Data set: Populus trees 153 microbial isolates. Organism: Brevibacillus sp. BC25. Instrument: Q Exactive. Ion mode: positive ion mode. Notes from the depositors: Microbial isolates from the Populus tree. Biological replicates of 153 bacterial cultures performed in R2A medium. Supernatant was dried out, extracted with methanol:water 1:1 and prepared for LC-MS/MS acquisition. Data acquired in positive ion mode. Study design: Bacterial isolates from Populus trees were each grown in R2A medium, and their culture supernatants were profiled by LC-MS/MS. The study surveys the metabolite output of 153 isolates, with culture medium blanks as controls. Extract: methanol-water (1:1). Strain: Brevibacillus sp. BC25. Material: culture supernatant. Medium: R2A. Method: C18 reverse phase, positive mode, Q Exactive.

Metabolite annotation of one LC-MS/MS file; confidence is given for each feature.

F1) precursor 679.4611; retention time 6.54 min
351.225; I=999
352.229; I=126
334.199; I=111 "C17H29NNaO4+"
155.043; I=82 "C4H8N2NaO3+"
Ion C34H64N4NaO8+, likely [2M+Na]+ of C17H32N2O4; structure open. Another ion of the same compound would help confirm this. Confidence 0.92.

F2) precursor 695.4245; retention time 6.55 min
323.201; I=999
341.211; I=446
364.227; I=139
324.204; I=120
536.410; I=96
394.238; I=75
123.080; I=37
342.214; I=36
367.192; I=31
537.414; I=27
Unassigned.

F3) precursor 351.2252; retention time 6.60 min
351.225; I=999 "precursor"
155.043; I=434 "C4H8N2NaO3+"
334.199; I=275 "C17H29NNaO4+"
335.202; I=34
138.016; I=24 "C4H5NNaO3+"
262.214; I=21 "C15H29NNaO+"
156.046; I=11
Ion C17H32N2NaO4+, likely [M+Na]+ of C17H32N2O4; structure open. Confidence 1.00.

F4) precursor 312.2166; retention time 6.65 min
109.101; I=999 "C8H13+"
123.117; I=930 "C9H15+"
214.217; I=893 "C13H28NO+"
116.034; I=199 "C4H6NO3+"
179.179; I=182 "C13H23+"
312.217; I=177 "precursor"
111.117; I=91 "C8H15+"
137.133; I=88 "C10H17+"
215.220; I=76
197.190; I=68 "C13H25O+"
Ion formula probably C17H30NO4+. Confidence 0.89.

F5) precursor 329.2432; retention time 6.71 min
133.061; I=999 "C4H9N2O3+"
312.217; I=549 "C17H30NO4+"
123.117; I=170 "C9H15+"
109.101; I=144 "C8H13+"
214.216; I=96 "C13H28NO+"
179.179; I=65 "C13H23+"
313.220; I=62
197.190; I=46 "C13H25O+"
116.034; I=41 "C4H6NO3+"
134.064; I=22
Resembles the [M+H]+ spectrum of Asn-C12:0 (CCCCCCCCCCCC(=O)NC(CC(N)=O)C(=O)O, m/z 315.2278); the precursor differs by +CH2. Ion C17H33N2O4+, neutral C17H32N2O4. Treat the relationship as a lead only.
